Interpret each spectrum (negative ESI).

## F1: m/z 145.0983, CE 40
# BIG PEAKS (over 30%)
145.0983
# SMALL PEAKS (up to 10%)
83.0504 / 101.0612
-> Fragment formulas: 101.0612 C5H9O2-, 83.0504 C5H7O-. Ion C6H13N2O2-, likely [M-H]- of C6H14N2O2; structure open. Estimated probability 0.98. tR 3.0 min.

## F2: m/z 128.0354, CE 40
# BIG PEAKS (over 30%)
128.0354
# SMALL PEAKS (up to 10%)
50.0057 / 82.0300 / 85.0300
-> Composition C5H6NO3-; not identified further. Estimated probability 1.00. tR 4.9 min.

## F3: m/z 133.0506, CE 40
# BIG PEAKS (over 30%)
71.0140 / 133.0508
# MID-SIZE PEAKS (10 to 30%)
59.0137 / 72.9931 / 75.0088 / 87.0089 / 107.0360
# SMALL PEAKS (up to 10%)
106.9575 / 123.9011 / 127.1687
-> Fragment formulas: 87.0089 C3H3O3-, 71.0140 C3H3O2-. Composition C5H9O4-; not identified further. Estimated probability 1.00. tR 5.6 min.

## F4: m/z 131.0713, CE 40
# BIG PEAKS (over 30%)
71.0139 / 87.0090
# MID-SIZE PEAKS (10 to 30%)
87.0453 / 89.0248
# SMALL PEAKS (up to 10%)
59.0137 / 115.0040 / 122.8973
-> Ion C6H11O3-, likely [M-H]- of C6H12O3; structure open. Estimated probability 0.87. tR 6.7 min.
Structure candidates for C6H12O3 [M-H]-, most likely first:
CCOC(=O)CC(C)O, p=18%
1-hydroxy-3-propoxyacetone, CCCOCC(=O)CO, p=6%
Isopropyl lactate, CC(C)OC(=O)C(C)O, p=5%
something else, p=71%

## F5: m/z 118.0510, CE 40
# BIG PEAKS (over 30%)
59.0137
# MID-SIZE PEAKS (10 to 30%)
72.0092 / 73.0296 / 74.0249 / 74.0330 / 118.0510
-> Peaks explained: 74.0249 C2H4NO2-, 73.0296 C3H5O2-, 72.0092 C2H2NO2-, 59.0137 C2H3O2-. Ion C4H8NO3-, likely [M-H]- of C4H9NO3; structure open. Estimated probability 0.94. tR 7.0 min.
Structure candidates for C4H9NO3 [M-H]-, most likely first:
.gamma.-Amino-.beta.-hydroxybutyric acid, NCC(O)CC(=O)O, p=36%
threonine, CC(O)C(N)C(=O)O, p=11%
N-ethoxy-N-hydroxyacetamide, CCON(O)C(C)=O, p=5%
N-hydroxy-N-(2-hydroxyethyl)acetamide, CC(=O)N(O)CCO, p=3%
something else, p=45%

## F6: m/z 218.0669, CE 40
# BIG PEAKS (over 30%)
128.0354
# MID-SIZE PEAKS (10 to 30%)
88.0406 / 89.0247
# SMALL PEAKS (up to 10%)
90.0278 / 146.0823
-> Assigned ions: 128.0354 C5H6NO3-, 89.0247 C3H5O3-, 88.0406 C3H6NO2-. Composition C8H12NO6-; not identified further. Likely class: Carboxylic acids and derivatives. Estimated probability 1.00. tR 7.1 min.

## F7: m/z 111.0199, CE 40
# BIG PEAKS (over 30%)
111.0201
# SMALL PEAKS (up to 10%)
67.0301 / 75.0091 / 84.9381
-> Composition C4H3N2O2-; not identified further. Estimated probability 1.00. tR 7.5 min.

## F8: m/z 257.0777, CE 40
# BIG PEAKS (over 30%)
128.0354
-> Composition C10H13N2O6-; not identified further. Likely class: Carboxylic acids and derivatives. Estimated probability 0.98. tR 7.8 min.

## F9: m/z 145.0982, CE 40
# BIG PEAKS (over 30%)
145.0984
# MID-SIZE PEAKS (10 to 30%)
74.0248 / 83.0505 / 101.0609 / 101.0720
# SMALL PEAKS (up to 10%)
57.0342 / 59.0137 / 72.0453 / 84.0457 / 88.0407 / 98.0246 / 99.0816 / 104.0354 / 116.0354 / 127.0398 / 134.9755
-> Ion C6H13N2O2-, likely [M-H]- of C6H14N2O2; structure open. Estimated probability 0.96. tR 8.1 min.

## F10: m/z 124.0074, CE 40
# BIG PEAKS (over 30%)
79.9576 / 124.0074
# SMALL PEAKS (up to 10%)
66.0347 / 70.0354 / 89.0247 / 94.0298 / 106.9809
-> [M-H]- of C2H7NO3S: Taurine, NCCS(=O)(=O)O, or an isomer much like it. Likely class: Organic sulfonic acids and derivatives. Estimated probability 0.92. tR 8.4 min.
Structure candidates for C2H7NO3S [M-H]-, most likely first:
Taurine, NCCS(=O)(=O)O, p=49%
something else, p=51%

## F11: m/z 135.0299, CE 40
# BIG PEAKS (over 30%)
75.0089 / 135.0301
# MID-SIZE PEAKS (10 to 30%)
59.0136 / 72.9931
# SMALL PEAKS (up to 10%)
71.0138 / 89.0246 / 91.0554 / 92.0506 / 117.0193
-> Neutral losses: H2O (water) to 117.0193, CH2O2 (formic acid (or H2O + CO)) to 89.0246. Characteristic ions: 59.0136 acetate or sugar cross-ring ion. Putatively Threonic acid (C4H8O5, [M-H]-): O=C(O)C(O)C(O)CO. Class: Organic oxygen compounds > Organooxygen compounds. tR 8.6 min.

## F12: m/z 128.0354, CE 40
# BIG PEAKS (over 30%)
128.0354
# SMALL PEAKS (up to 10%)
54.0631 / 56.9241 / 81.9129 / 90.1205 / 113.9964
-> Unknown. tR 9.2 min.

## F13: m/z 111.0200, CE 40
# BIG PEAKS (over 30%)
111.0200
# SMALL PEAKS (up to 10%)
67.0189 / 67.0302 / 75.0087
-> Composition C4H3N2O2-; not identified further. Estimated probability 1.00. tR 9.3 min.

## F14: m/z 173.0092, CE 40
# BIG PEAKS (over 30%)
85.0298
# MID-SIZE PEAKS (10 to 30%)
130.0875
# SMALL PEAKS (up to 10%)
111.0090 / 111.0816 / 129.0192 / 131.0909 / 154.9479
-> Fragments: 129.0192 C5H5O4-, 111.0090 C5H3O3-, 85.0298 C4H5O2-. Composition C6H5O6-; not identified further. Estimated probability 1.00. tR 9.5 min.

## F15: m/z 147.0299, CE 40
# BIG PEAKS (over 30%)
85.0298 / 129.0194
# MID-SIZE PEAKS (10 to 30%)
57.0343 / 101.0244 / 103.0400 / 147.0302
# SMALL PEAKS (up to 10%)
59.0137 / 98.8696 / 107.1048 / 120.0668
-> Composition C5H7O5-; not identified further. Estimated probability 1.00. tR 9.8 min.

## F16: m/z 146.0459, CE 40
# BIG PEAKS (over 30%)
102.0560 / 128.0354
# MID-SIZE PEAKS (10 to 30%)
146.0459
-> Composition C5H8NO4-; not identified further. Estimated probability 1.00. tR 10.4 min.

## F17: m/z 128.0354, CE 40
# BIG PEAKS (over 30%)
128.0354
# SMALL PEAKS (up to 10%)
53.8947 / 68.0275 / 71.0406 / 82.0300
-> Composition C5H6NO3-; not identified further. Estimated probability 0.92. tR 11.0 min.

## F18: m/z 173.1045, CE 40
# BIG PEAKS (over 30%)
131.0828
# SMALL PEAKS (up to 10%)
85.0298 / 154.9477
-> Arginine, NC(N)=NCCCC(N)C(=O)O; C6H14N4O2, [M-H]-. No standard was run. Likely class: Carboxylic acids and derivatives. Estimated probability 0.91. tR 17.1 min.
Structure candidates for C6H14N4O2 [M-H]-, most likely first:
Arginine, NC(N)=NCCCC(N)C(=O)O, p=91%
something else, p=9%

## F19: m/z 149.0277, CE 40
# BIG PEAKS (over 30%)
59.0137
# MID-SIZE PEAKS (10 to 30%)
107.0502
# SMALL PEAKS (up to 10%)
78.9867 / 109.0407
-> Fragments: 78.9867 CH3O2S-, 59.0137 C2H3O2-. Composition C5H9O3S-; not identified further. Estimated probability 0.99. tR 21.1 min.

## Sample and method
Species: Mus musculus
Acquired on: Thermo Q Exactive Orbitrap
Preparation in this study: T cells washed with saline, extracted in 80% methanol with three freeze-thaw cycles, overnight at -20 C; supernatant analysed by HILIC (XBridge Amide) LC-MS/MS on Q Exactive Orbitrap, polarity switching.
Extract: 80% methanol
Material: T cells
This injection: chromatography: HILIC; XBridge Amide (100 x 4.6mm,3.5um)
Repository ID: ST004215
